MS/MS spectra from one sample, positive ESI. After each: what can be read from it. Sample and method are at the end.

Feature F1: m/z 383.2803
above 25% of base peak	71.0501 [C4H7O+],81.0708 [C6H9+],93.0707 [C7H9+],95.0863 [C7H11+],105.0705 [C8H9+],107.0862 [C8H11+],109.0654 [C7H9O+],109.1018 [C8H13+],119.0861 [C9H11+],121.1018 [C9H13+],123.0812 [C8H11O+],123.1175 [C9H15+],127.1122 [C8H15O+],133.1017 [C10H13+],135.1174 [C10H15+],145.1017 [C11H13+],147.1174 [C11H15+],149.0965 [C10H13O+],149.1329 [C11H17+],153.1276 [C10H17O+],159.1175 [C12H15+],161.1329 [C12H17+]
Result: Likely formula C22H38O5 ([M+H]+, ion C22H39O5+). Likely class: Prenol lipids. Elutes at 15.9 min.

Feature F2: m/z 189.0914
above 25% of base peak	91.0550 [C7H7+ (loss of C5H6O2)],106.9051,143.0860 [C11H11+ (loss of CH2O2)],171.0810 [C12H11O+ (loss of H2O)],189.0917 [C12H13O2+ (precursor)]
5-25%	55.0552 [C4H7+],81.0708 [C6H9+],83.0863,95.0865,97.1020,105.0343 [C7H5O+ (loss of C5H8O)],105.0707 [C8H9+ (loss of C4H4O2)],107.0863 [C8H11+ (loss of C4H2O2)],119.0860 [C9H11+ (loss of C3H2O2)],125.0967,128.0627,129.0705 [C10H9+ (loss of C2H4O2)],130.0654,133.1016 [C10H13+ (loss of C2O2)],147.9316
below 5%	67.0552 [C5H7+],93.0707 [C7H9+ (loss of C5H4O2)]
Result: Ion formula C12H13O2+; adduct and structure open. Elutes at 15.8 min.

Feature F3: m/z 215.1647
above 25% of base peak	95.0863 [C7H11+],109.1018 [C8H13+],151.1486 [C11H19+ (loss of CH2O2 + H2O)]
5-25%	69.0708 [C5H9+],73.0657 [C4H9O+],81.0708 [C6H9+],97.0656 [C6H9O+],97.1019 [C7H13+],111.1174 [C8H15+],123.0810,169.1593 [C11H21O+ (loss of CH2O2)]
below 5%	67.0552,71.0501,83.0863 [C6H11+],85.0657,99.0447,121.1018,127.1122,180.0687
Result: Likely formula C12H22O3 ([M+H]+, ion C12H23O3+). Elutes at 15.8 min.

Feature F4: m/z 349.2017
above 25% of base peak	257.1908 [C18H25O+ (loss of C2H4O4)],273.1857 [C18H25O2+ (loss of C2H4O3)],285.1859 [C19H25O2+ (loss of CH2O2 + H2O)]
5-25%	67.0552 [C5H7+],81.0707 [C6H9+],93.0707 [C7H9+],95.0863 [C7H11+],107.0861 [C8H11+],109.1019 [C8H13+],119.0862 [C9H11+],121.1018 [C9H13+],133.1019 [C10H13+],155.1068 [C9H15O2+],165.0915 [C10H13O2+],173.1186 [C9H17O3+],177.0915 [C11H13O2+],191.1070 [C12H15O2+],211.1490 [C16H19+],227.1806 [C17H23+],229.1958 [C17H25+],239.1801 [C18H23+],303.1963 [C19H27O3+ (loss of CH2O2)]
Result: Ion formula C20H29O5+; adduct and structure open. Elutes at 15.9 min.

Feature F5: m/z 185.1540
above 25% of base peak	69.0708 [C5H9+],107.0862 [C8H11+ (loss of C3H10O2)],109.1018 [C8H13+ (loss of C3H8O2)],123.1174 [C9H15+ (loss of C2H6O2)],149.1331 [C11H17+ (loss of 2 H2O)],167.1435 [C11H19O+ (loss of H2O)]
5-25%	57.0709 [C4H9+],61.0294 [C2H5O2+],71.0500 [C4H7O+],81.0707 [C6H9+],83.0864 [C6H11+],85.0656 [C5H9O+],93.0706 [C7H9+ (loss of C4H12O2)],95.0863 [C7H11+ (loss of C4H10O2)],97.0655 [C6H9O+ (loss of C5H12O)],111.0811 [C7H11O+ (loss of C4H10O)],117.9804,121.1017 [C9H13+ (loss of C2H8O2)],125.0968 [C8H13O+ (loss of C3H8O)],127.1123 [C8H15O+ (loss of C3H6O)],139.1122 [C9H15O+ (loss of C2H6O)],167.1072
Result: Likely formula C11H20O2 ([M+H]+, ion C11H21O2+). Elutes at 15.8 min.

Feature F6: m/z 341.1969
above 25% of base peak	81.0708 [C6H9+],85.0656 [C5H9O+],93.0707 [C7H9+],95.0863 [C7H11+],97.0656 [C6H9O+],99.0811 [C6H11O+],107.0862 [C8H11+],109.0654 [C7H9O+],109.1019 [C8H13+],111.0811 [C7H11O+],113.0604 [C6H9O2+],121.1018 [C9H13+],123.0811 [C8H11O+],123.1174 [C9H15+],125.0964 [C8H13O+],135.1174 [C10H15+],137.0966 [C9H13O+],139.1121 [C9H15O+],149.1330 [C11H17+],169.0866 [C9H13O3+],305.1790,305.2466
Result: Ion formula C18H29O6+; adduct and structure open. Elutes at 15.8 min.

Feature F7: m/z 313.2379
above 25% of base peak	67.0552 [C5H7+],69.0709 [C5H9+],81.0707 [C6H9+],83.0865 [C6H11+],93.0706 [C7H9+],95.0863 [C7H11+],97.0655 [C6H9O+],97.1019 [C7H13+],99.0812 [C6H11O+],107.0862 [C8H11+],109.1018 [C8H13+],119.0861 [C9H11+],121.1017 [C9H13+],123.0811 [C8H11O+],123.1173 [C9H15+],125.0967 [C8H13O+],133.1016 [C10H13+],135.1174 [C10H15+],137.0967 [C9H13O+],155.1074 [C9H15O2+],173.1178,277.2164
Result: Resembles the [M+H]+ spectrum of FA 18:3;O (m/z 295.2268); the precursor differs by +H2O. Ion formula C18H33O4+. Likely change: water added: a hydrated form, or a less dehydrated ion of the same compound. Treat the relationship as a lead only. Elutes at 15.9 min.

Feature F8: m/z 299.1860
above 25% of base peak	69.0709 [C5H9+],81.0707 [C6H9+],83.0864 [C6H11+],93.0706 [C7H9+],95.0863 [C7H11+],97.0657 [C6H9O+],99.0813 [C6H11O+],107.0861 [C8H11+],109.1019 [C8H13+],111.0813 [C7H11O+],113.0602 [C6H9O2+],119.0861 [C9H11+],121.1018 [C9H13+],123.0810 [C8H11O+],123.1175 [C9H15+],125.0966 [C8H13O+],133.1016 [C10H13+],135.1174 [C10H15+],137.0969 [C9H13O+],245.1548 [C16H21O2+ (loss of 3 H2O)],263.1644,281.0521
Result: Ion formula C16H27O5+; adduct and structure open. This ion alone may not settle the call. Elutes at 15.8 min.

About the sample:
Organism: Mus musculus
Acquired on: Q-Exactive
Study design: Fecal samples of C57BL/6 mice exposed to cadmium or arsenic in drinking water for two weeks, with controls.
This injection: time: 2 weeks exposure; material: feces; strain: C57BL/6; medium: drinking water; method: nanoLC Q-Exactive positive DDA
Data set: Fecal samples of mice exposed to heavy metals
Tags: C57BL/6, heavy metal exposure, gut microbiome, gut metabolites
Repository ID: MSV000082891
